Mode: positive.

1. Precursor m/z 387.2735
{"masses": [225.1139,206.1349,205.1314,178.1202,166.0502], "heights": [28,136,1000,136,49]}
Ion formula C20H36N4NaO2+; adduct and structure open. RT 173 s.
Peaks: 178.1202 = C9H17NNaO+; 205.1314 = C10H18N2NaO+

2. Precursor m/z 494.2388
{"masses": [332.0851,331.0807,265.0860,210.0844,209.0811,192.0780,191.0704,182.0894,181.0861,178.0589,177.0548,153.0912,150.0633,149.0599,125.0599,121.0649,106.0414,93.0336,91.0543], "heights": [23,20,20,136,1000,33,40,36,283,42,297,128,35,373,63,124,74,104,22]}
Likely formula C25H32O9 ([M+NH4]+, ion C25H36NO9+). RT 168 s.
Peaks: 93.0336 = C6H5O+; 121.0649 = C8H9O+; 125.0599 = C7H9O2+; 149.0599 = C9H9O2+; 153.0912 = C9H13O2+; 177.0548 = C10H9O3+; 181.0861 = C10H13O3+; 191.0704 = C11H11O3+; 209.0811 = C11H13O4+
Chance of each structure for C25H32O9 [M+NH4]+: 0.12 COc1cc(C(OC(C)=O)C(C)Oc2c(OC)cc(C=CCO)cc2OC)cc(OC)c1OC; 0.88 other

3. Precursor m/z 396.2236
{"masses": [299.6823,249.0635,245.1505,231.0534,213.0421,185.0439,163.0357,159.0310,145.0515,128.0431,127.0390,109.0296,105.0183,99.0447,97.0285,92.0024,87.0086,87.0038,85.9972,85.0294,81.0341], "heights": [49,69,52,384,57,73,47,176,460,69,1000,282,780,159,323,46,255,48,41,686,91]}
Ion formula C17H34NO9+; adduct and structure open. RT 218 s.
Peaks: 81.0341 = C5H5O+; 85.0294 = C4H5O2+; 87.0086 = C3H3O3+; 97.0285 = C5H5O2+; 99.0447 = C5H7O2+; 105.0183 = C3H5O4+; 127.0390 = C6H7O3+; 159.0310 = C9H5NO2+•; 185.0439 = C8H9O5+

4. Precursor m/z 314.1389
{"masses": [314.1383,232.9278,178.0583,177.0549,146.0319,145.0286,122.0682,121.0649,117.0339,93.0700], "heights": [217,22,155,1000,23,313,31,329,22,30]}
[M+H]+, C18H19NO4, COc1cc(C=CC(=O)NCCc2ccc(O)cc2)ccc1O, feruloyltyramine [level 2]. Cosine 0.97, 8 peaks. RT 188 s.
Peaks: 93.0700 = C7H9+; 117.0339 = C8H5O+; 121.0649 = C8H9O+ (piece *CCc1ccc(O)cc1); 145.0286 = C9H5O2+; 177.0549 = C10H9O3+ feruloyl acylium; 314.1383 = precursor

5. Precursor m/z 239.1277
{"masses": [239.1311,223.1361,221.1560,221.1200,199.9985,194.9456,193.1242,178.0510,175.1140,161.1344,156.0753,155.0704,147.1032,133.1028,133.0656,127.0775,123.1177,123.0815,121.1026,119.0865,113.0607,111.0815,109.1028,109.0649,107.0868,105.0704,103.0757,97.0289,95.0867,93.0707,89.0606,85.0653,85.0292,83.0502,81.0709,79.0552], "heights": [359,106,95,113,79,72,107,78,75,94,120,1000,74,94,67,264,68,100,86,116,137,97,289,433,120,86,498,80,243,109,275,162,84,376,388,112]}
Ion formula C13H19O4+; adduct and structure open. RT 170 s.
Peaks: 79.0552 = C6H7+; 83.0502 = C5H7O+; 85.0292 = C4H5O2+; 85.0653 = C5H9O+; 89.0606 = C4H9O2+; 93.0707 = C7H9+; 97.0289 = C5H5O2+; 103.0757 = C5H11O2+; 105.0704 = C8H9+; 109.0649 = C7H9O+; 113.0607 = C6H9O2+; 119.0865 = C9H11+; 123.1177 = C9H15+; 133.0656 = C9H9O+; 155.0704 = C8H11O3+ (C5H8O lost)

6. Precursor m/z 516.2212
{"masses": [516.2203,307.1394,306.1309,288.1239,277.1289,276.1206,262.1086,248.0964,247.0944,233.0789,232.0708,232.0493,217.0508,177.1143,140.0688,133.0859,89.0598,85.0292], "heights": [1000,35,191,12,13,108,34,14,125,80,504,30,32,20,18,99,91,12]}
Likely formula C25H35NO9 ([M+Na]+, ion C25H35NNaO9+). Class: Benzene and substituted derivatives. RT 168 s.
Peaks: 89.0598 = C4H9O2+; 133.0859 = C6H13O3+; 217.0508 = C12H9O4+; 232.0708 = C11H13NaO4+•; 233.0789 = C11H14NaO4+; 247.0944 = C12H16NaO4+; 262.1086 = C14H16NO4+; 276.1206 = C13H19NNaO4+; 306.1309 = C14H21NNaO5+; 307.1394 = C13H23O8+; 516.2203 = precursor
Chance of each structure for C25H35NO9 [M+Na]+: 0.44 COc1cc(C(NCCO)C(CO)Oc2c(OC)cc(C=CCO)cc2OC)cc(OC)c1OC; 0.04 COc1cc(C(C(CO)Oc2c(OC)cc(C=CCO)cc2OC)N(C)CCO)cc(OC)c1O (in silico); 0.52 other

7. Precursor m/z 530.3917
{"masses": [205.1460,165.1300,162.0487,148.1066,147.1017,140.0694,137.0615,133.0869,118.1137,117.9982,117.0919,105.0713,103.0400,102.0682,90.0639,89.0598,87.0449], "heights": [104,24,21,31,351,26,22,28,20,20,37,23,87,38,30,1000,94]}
Likely formula C25H52O10 ([M+NH4]+, ion C25H56NO10+). RT 218 s.
Peaks: 87.0449 = C4H7O2+; 89.0598 = C4H9O2+; 103.0400 = C4H7O3+; 147.1017 = C7H15O3+; 205.1460 = C13H19NO+•
Chance of each structure for C25H52O10 [M+NH4]+: 0.08 CC(CO)OCC(C)OCC(C)OCC(C)OCC(C)OCC(C)OCC(C)OCCOCCO (in silico); 0.03 COCC(O)COC(C)COC(C)COC(C)COC(C)COC(C)COC(C)COC(C)CO; 0.89 other

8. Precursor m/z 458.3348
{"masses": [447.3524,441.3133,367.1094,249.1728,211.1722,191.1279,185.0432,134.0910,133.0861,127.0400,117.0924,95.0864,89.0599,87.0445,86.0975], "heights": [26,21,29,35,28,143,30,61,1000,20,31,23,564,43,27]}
Likely formula C21H44O9 ([M+NH4]+, ion C21H48NO9+). Class: Organooxygen compounds. RT 185 s.
Peaks: 87.0445 = C4H7O2+; 89.0599 = C4H9O2+; 133.0861 = C6H13O3+; 191.1279 = C9H19O4+
Chance of each structure for C21H44O9 [M+NH4]+: 0.09 CC(CO)OCC(C)OCC(C)OCC(C)OCC(C)OCCOCCOCCO (in silico); 0.04 CC(O)COC(C)COC(C)COC(C)COC(C)COCCOCCOCCO (in silico); 0.87 other

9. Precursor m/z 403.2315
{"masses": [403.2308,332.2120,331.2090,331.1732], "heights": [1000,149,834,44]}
Likely formula C18H36O8 ([M+Na]+, ion C18H36NaO8+). RT 195 s.
Peaks: 331.1732 = C14H28NaO7+ (C4H8O lost); 331.2090 = C15H32NaO6+ (C3H4O2 lost); 403.2308 = precursor
Chance of each structure for C18H36O8 [M+Na]+: 0.24 CCC(C)COCCOCCOCCOCCOCCOCCC(=O)O; 0.23 CC(O)COC(C)COC(C)COC(C)COC(C)COCCC(=O)O; 0.04 CCCCCOCCOCCOCCOCCOCCOCCC(=O)O; 0.49 other

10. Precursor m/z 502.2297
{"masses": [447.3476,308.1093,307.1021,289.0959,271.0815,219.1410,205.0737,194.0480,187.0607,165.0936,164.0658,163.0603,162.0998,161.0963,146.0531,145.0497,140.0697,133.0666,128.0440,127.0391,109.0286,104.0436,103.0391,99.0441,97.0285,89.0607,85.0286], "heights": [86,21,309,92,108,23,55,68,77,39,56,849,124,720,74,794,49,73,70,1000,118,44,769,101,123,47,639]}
Likely formula C23H32O11 ([M+NH4]+, ion C23H36NO11+). RT 166 s.
Peaks: 85.0286 = C4H5O2+; 89.0607 = C4H9O2+; 97.0285 = C5H5O2+; 99.0441 = C5H7O2+; 103.0391 = C4H7O3+; 109.0286 = C6H5O2+; 127.0391 = C6H7O3+; 145.0497 = C6H9O4+; 161.0963 = C11H13O+; 163.0603 = C6H11O5+; 187.0607 = C8H11O5+; 271.0815 = C12H15O7+; 307.1021 = C12H19O9+

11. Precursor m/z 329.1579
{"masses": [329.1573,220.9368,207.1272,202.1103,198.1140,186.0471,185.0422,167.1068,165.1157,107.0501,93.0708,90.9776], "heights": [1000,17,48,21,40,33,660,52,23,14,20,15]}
Likely formula C14H26O7 ([M+Na]+, ion C14H26NaO7+). RT 186 s.
Peaks: 167.1068 = C10H15O2+; 185.0422 = C6H10NaO5+; 329.1573 = precursor

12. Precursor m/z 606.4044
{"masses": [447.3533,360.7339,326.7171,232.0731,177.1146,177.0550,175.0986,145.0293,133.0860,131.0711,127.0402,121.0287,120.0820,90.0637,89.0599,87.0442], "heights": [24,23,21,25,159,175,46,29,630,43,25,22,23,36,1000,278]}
Likely formula C27H56O13 ([M+NH4]+, ion C27H60NO13+). Class: Organooxygen compounds. RT 173 s.
Peaks: 87.0442 = C4H7O2+; 89.0599 = C4H9O2+; 131.0711 = C6H11O3+; 133.0860 = C6H13O3+; 177.0550 = C10H9O3+; 177.1146 = C11H15NO+•

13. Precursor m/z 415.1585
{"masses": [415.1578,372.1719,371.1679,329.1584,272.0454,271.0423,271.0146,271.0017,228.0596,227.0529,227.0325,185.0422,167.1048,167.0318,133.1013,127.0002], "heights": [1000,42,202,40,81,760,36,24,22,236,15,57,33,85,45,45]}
Likely formula C17H28O10 ([M+Na]+, ion C17H28NaO10+). RT 205 s.
Peaks: 127.0002 = C3H4NaO4+; 133.1013 = C10H13+; 167.0318 = C6H8NaO4+; 167.1048 = C8H16NaO2+; 185.0422 = C6H10NaO5+; 227.0529 = C8H12NaO6+; 271.0423 = C9H12NaO8+; 329.1584 = C14H26NaO7+ (C3H2O3 lost); 371.1679 = C16H28NaO8+ (CO2 lost); 415.1578 = precursor
Chance of each structure for C17H28O10 [M+Na]+: 0.19 CCCCCCCC(=O)OC1OC(COC(=O)CC(=O)O)C(O)C(O)C1O (in silico); 0.81 other

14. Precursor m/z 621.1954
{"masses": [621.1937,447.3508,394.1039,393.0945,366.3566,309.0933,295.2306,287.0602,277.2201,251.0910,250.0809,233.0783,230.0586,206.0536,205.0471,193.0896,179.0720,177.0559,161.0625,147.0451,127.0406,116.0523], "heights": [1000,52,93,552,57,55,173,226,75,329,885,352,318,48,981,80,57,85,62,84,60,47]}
Likely formula C31H34O12 ([M+Na]+, ion C31H34NaO12+). RT 217 s.
Peaks: 147.0451 = C9H7O2+; 205.0471 = C9H10NaO4+; 230.0586 = C13H10O4+•; 233.0783 = C11H14NaO4+; 250.0809 = C11H15NaO5+•; 251.0910 = C13H15O5+; 287.0602 = C8H15O11+; 309.0933 = C13H18NaO7+; 393.0945 = C20H18NaO7+; 621.1937 = precursor
Chance of each structure for C31H34O12 [M+Na]+: 0.12 COc1cc(C(O)C(CO)Oc2c(OC)cc(C3Oc4c(O)cc(C=CC=O)cc4C3CO)cc2OC)cc(OC)c1O (in silico); 0.03 COc1cc(C(O)C(CO)Oc2c(OC)cc(C3Oc4c(OC)cc(C=CC(=O)O)cc4C3CO)cc2OC)ccc1O (in silico); 0.85 other

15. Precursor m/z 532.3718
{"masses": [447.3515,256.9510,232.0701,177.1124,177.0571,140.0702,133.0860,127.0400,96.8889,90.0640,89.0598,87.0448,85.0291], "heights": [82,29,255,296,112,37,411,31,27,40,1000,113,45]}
Likely formula C24H50O11 ([M+NH4]+, ion C24H54NO11+). Class: Organooxygen compounds. RT 180 s.
Peaks: 85.0291 = C4H5O2+; 87.0448 = C4H7O2+; 89.0598 = C4H9O2+; 133.0860 = C6H13O3+; 177.1124 = C8H17O4+
Chance of each structure for C24H50O11 [M+NH4]+: 0.08 CC(CO)OCC(C)OCC(C)OCC(C)OCCOCCOCCOCCOCCOCCO (in silico); 0.08 CCCCOCCOCCOCCOCCOCCOCCOCCOCCOCCOCCO; 0.04 CCC(C)OCCOCCOCCOCCOCCOCCOCCOCCOCCOCCO; 0.80 other

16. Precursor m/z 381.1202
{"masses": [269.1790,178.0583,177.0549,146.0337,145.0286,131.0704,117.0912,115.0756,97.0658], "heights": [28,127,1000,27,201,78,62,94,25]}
Ion formula C18H21O9+; adduct and structure open. Class: Cinnamic acids and derivatives. RT 193 s.
Peaks: 115.0756 = C6H11O2+; 117.0912 = C6H13O2+; 131.0704 = C6H11O3+; 145.0286 = C9H5O2+; 177.0549 = C10H9O3+

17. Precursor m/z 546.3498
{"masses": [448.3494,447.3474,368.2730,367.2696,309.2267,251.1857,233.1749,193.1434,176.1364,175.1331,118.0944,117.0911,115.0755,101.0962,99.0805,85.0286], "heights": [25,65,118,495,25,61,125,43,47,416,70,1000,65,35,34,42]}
Likely formula C24H48O12 ([M+NH4]+, ion C24H52NO12+). RT 168 s.
Peaks: 85.0286 = C4H5O2+; 115.0755 = C6H11O2+; 117.0911 = C6H13O2+; 175.1331 = C9H19O3+; 193.1434 = C9H21O4+; 233.1749 = C12H25O4+; 251.1857 = C12H27O5+; 367.2696 = C18H39O7+
Chance of each structure for C24H48O12 [M+NH4]+: 0.08 CC(CO)OCC(C)OCC(C)OCC(C)OCC(C)OCC(C)OC1OC(CO)C(O)C(O)C1O (in silico); 0.08 CC(O)COC(C)COC(C)COC(C)COC(C)COC(C)COC1OC(CO)C(O)C(O)C1O (in silico); 0.84 other

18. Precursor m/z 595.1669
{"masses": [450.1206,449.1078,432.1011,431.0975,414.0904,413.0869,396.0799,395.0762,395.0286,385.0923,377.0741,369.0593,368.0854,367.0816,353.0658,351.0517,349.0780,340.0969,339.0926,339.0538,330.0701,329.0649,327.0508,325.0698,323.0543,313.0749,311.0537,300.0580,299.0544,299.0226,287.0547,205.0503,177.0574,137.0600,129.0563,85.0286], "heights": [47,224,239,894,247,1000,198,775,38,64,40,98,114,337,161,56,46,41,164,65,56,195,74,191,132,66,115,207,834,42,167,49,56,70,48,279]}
Ion formula C27H31O15+; adduct and structure open. RT 165 s.
Peaks: 85.0286 = C4H5O2+; 137.0600 = C8H9O2+; 205.0503 = C11H9O4+; 287.0547 = C15H11O6+; 299.0544 = C16H11O6+; 311.0537 = C17H11O6+; 313.0749 = C10H17O11+; 323.0543 = C18H11O6+; 325.0698 = C18H13O6+; 327.0508 = C17H11O7+; 329.0649 = C17H13O7+; 339.0926 = C12H19O11+; 349.0780 = C13H17O11+; 353.0658 = C19H13O7+; 367.0816 = C20H15O7+; 369.0593 = C19H13O8+; 385.0923 = C20H17O8+; 413.0869 = C21H17O9+; 431.0975 = C21H19O10+; 449.1078 = C21H21O11+

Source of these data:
Organism: Zea mays
Mass spectrometer: Q-Exactive
Preparation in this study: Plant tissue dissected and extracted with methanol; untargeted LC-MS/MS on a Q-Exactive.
Material: corn plant tissue
Extract: methanol
Treatment: untreated control
Title: Corn-Bacillus Interaction V
Accession: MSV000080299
